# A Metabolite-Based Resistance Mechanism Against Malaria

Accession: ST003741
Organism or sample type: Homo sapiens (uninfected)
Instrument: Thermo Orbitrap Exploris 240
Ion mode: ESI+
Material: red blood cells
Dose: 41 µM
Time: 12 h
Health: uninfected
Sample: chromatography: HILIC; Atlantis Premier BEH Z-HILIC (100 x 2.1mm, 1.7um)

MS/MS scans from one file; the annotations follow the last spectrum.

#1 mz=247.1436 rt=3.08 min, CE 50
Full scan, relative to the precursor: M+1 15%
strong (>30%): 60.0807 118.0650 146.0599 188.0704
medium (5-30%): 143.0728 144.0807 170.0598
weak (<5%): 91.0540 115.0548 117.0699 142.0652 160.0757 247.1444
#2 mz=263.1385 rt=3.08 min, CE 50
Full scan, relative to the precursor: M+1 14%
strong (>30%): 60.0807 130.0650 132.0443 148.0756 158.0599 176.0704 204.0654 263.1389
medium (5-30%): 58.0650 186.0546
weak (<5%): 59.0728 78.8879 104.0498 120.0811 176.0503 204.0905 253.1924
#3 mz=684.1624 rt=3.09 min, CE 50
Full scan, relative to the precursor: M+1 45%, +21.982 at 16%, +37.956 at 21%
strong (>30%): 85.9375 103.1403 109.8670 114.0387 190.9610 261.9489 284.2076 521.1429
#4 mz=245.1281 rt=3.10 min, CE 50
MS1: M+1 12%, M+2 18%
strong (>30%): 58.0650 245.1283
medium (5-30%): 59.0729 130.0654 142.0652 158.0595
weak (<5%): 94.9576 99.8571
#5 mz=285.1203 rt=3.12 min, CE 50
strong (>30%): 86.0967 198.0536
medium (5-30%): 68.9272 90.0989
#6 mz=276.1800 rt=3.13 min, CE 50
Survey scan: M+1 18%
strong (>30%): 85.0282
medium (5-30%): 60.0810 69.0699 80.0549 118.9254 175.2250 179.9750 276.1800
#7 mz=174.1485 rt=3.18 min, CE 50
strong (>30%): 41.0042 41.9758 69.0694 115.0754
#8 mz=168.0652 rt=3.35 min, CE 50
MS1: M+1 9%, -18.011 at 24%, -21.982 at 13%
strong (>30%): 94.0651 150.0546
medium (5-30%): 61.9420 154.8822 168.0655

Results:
1 (247.1436): [M+H]+, C14H18N2O2, C(c1c[nH]c2ccccc12)C(C(=O)[O-])[N+](C)(C)C, Hypaphorine [level 2].
Assigned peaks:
- 60.0807: C3H10N+ protonated trimethylamine
- 91.0540: C7H7+ (loss of C7H12N2O2)
- 115.0548: C9H7+ (loss of C5H12N2O2)
- 117.0699: C9H9+ (loss of C5H10N2O2)
- 118.0650: C8H8N+ (loss of C6H11NO2)
- 142.0652: C10H8N+ (loss of C4H11NO2)
- 144.0807: C10H10N+ (loss of C4H9NO2)
- 146.0599: C9H8NO+ (loss of C5H11NO)
- 160.0757: C10H10NO+ (loss of C4H9NO)
- 170.0598: C11H8NO+ (loss of C3H11NO)
- 188.0704: C11H10NO2+ (loss of C3H9N)
- 247.1444: precursor
2 (263.1385): Ion formula C14H19N2O3+; adduct and structure open.
Assigned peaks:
- 58.0650: C3H8N+
- 60.0807: C3H10N+
- 120.0811: C8H10N+ (loss of C6H9NO3)
- 130.0650: C9H8N+ (loss of C5H11NO3)
- 132.0443: C8H6NO+ (loss of C6H13NO2)
- 148.0756: C9H10NO+ (loss of C5H9NO2)
- 158.0599: C10H8NO+ (loss of C4H11NO2)
- 176.0704: C10H10NO2+ (loss of C4H9NO)
- 186.0546: C11H8NO2+ (loss of C3H11NO)
- 204.0654: C11H10NO3+ (loss of C3H9N)
- 263.1389: precursor
3 (684.1624): No confident match or formula.
4 (245.1281): Ion formula C14H17N2O2+; adduct and structure open.
Assigned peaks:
- 58.0650: C3H8N+ (loss of C11H9NO2)
- 130.0654: C9H8N+ (loss of C5H9NO2)
- 142.0652: C10H8N+ (loss of C4H9NO2)
- 158.0595: C10H8NO+ (loss of C4H9NO)
- 245.1283: precursor
5 (285.1203): Ion formula C14H18N2NaO3+; adduct and structure open. Another ion of the same compound would help confirm this. Estimated probability 0.98.
Assigned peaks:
- 86.0967: C5H12N+ (loss of C9H6NNaO3)
6 (276.1800): acylcarnitine; CAR 6:0;O; C13H25NO5; [M+H]+.
Assigned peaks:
- 60.0810: C3H10N+
- 69.0699: C5H9+
- 85.0282: C4H5O2+ (loss of C9H21NO3)
- 276.1800: precursor
7 (174.1485): Ion formula C9H20NO2+; adduct and structure open. Estimated probability 1.00.
Assigned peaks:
- 69.0694: C5H9+ (loss of C4H11NO2)
- 115.0754: C6H11O2+ (loss of C3H9N)
8 (168.0652): Likely formula C8H9NO3 ([M+H]+, ion C8H10NO3+).
Assigned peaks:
- 94.0651: C6H8N+ (loss of C2H2O3)
- 150.0546: C8H8NO2+ (loss of H2O)
- 168.0655: precursor
Ranked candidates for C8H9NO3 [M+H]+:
- 2-Amino-3-methoxybenzoic acid, COc1cccc(C(=O)O)c1N, p=37%
- Pyridoxal, Cc1ncc(CO)c(C=O)c1O, p=6%
- 8-hydroxy-3-oxo-6,7-dihydro-5H-pyrrolizine-2-carbaldehyde, O=CC1=CC2(O)CCCN2C1=O, p=4%
- 4-amino-2-methoxybenzoic acid, COc1cc(N)ccc1C(=O)O, p=4%
- something else, p=49%
